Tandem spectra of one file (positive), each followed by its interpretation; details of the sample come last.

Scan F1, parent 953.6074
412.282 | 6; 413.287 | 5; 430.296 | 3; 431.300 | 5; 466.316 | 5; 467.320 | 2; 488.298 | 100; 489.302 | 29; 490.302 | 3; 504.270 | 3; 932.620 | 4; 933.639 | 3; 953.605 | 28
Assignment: Composition C52H86N2NaO12+; not identified further. Likely class: Steroids and steroid derivatives. Elutes at 5.7 min.
Fragment ions: 953.605 C52H86N2NaO12+ precursor; 412.282 C24H39NNaO3+

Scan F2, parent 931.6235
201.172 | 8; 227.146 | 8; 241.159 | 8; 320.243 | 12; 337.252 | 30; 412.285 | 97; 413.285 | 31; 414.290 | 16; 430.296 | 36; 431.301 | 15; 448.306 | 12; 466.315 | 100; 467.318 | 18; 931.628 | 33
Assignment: Composition C52H87N2O12+; not identified further. Likely class: Steroids and steroid derivatives. Elutes at 5.7 min.
Fragment ions: 931.628 C52H87N2O12+ precursor; 448.306 C26H42NO5+; 430.296 C26H40NO4+; 412.285 C26H38NO3+; 320.243 C16H34NO5+; 241.159 C17H21O+

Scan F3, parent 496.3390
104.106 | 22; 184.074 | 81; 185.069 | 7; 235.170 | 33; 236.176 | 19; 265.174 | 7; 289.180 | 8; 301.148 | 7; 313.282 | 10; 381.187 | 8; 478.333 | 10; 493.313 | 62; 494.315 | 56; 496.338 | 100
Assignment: LPC 16:0, C24H50NO7P, [M+H]+; lysophosphatidylcholine by its class-specific fragments. Branching and the place of the chain on the backbone are not determined. Elutes at 7.5 min.
Fragment ions: 496.338 C24H51NO7P+ precursor; 478.333 C24H49NO6P+; 235.170 C15H23O2+; 184.074 C5H15NO4P+; 104.106 C5H14NO+

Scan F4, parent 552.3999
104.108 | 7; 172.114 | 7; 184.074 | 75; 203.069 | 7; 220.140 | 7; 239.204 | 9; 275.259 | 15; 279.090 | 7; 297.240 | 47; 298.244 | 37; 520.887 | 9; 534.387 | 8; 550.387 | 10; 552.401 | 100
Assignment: Level 3: LPC 20:0 | C28H58NO7P | [M+H]+. Elutes at 8.5 min.
Fragment ions: 552.401 C28H59NO7P+ precursor; 275.259 C16H35O3+; 203.069 C5H16O6P+; 184.074 C5H15NO4P+; 172.114 C12H14N+; 104.108 C5H14NO+

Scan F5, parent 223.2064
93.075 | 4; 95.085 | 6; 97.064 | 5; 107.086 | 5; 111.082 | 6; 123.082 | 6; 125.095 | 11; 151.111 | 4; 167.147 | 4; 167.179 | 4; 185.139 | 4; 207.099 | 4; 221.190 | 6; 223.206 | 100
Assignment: Composition C15H27O+; not identified further. May be an in-source fragment. Elutes at 8.9 min.
Fragment ions: 223.206 C15H27O+ precursor; 167.179 C12H23+; 151.111 C10H15O+; 125.095 C8H13O+; 123.082 C8H11O+; 111.082 C7H11O+; 107.086 C8H11+; 97.064 C6H9O+; 95.085 C7H11+

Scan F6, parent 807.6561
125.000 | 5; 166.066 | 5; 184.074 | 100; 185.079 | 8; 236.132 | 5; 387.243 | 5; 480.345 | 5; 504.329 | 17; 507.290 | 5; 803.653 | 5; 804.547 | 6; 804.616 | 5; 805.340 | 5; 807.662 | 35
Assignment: Composition C44H92N2O8P+; not identified further. Likely class: Glycerophospholipids. Elutes at 9.3 min.
Fragment ions: 807.662 C44H92N2O8P+ precursor; 480.345 C24H51NO6P+; 184.074 C5H15NO4P+; 166.066 C12H8N+

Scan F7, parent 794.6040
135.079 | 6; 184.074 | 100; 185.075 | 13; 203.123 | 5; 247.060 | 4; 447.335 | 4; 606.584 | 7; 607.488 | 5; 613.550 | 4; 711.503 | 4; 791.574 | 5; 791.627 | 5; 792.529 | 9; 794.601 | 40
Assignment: [M+H]+ of PC O-38:5, C46H84NO7P (rule-based lipid annotation). Elutes at 9.7 min.
Fragment ions: 794.601 C46H85NO7P+ precursor; 607.488 C37H68O4P+; 606.584 C39H76NO3+; 184.074 C5H15NO4P+

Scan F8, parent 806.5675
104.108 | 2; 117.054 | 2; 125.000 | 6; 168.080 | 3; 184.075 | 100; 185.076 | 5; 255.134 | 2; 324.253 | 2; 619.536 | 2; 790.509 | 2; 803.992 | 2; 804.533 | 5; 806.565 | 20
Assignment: Level 3: PC 38:6 | C46H80NO8P | [M+H]+. Elutes at 9.7 min.
Fragment ions: 806.565 C46H81NO8P+ precursor; 125.000 C2H6O4P+

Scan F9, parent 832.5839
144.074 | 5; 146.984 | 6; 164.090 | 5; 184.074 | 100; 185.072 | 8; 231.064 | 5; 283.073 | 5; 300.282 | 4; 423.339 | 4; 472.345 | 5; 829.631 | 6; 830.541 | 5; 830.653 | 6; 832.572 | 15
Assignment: Likely formula C48H82NO8P ([M+H]+, ion C48H83NO8P+). Likely class: Glycerophospholipids. Elutes at 9.8 min.
Fragment ions: 472.345 C29H46NO4+; 283.073 C13H16O5P+; 231.064 C6H16O7P+; 184.074 C5H15NO4P+; 146.984 C4H4O4P+

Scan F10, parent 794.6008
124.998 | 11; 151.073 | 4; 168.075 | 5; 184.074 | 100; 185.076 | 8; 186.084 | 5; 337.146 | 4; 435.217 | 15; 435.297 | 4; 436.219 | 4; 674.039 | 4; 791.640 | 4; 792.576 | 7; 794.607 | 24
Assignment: Lipid: PC O-38:5 (C46H84NO7P, [M+H]+). Only the total of carbons and double bonds is known. Elutes at 9.9 min.
Fragment ions: 794.607 C46H85NO7P+ precursor; 184.074 C5H15NO4P+

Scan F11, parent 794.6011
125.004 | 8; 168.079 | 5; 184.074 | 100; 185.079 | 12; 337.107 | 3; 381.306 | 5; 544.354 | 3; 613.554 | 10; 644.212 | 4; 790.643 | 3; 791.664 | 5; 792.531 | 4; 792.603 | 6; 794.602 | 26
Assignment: Level 3: PC O-38:5 | C46H84NO7P | [M+H]+. Only the total of carbons and double bonds is known. Elutes at 9.9 min.
Fragment ions: 794.602 C46H85NO7P+ precursor; 613.554 C41H73O3+; 184.074 C5H15NO4P+; 168.079 C5H15NO3P+

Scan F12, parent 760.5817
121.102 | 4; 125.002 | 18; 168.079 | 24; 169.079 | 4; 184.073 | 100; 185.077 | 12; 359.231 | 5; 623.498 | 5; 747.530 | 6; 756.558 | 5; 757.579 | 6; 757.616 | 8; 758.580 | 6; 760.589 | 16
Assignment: Fragments are those of a phosphatidylcholine. Mass fits PC 34:1, C42H82NO8P, as [M+H]+. Elutes at 10.0 min.
Fragment ions: 760.589 C42H83NO8P+ precursor; 623.498 C34H72O7P+; 184.073 C5H15NO4P+; 168.079 C5H15NO3P+; 121.102 C9H13+

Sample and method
Sample origin: Tunicata
Mass spectrometer: Bruker Maxis qTOF
Preparation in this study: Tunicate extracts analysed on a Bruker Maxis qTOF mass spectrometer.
Method: Bruker Maxis qTOF
Material: tunicate extract
Setting: South Africa marine collection
Study: South African Tunicate Collection
Repository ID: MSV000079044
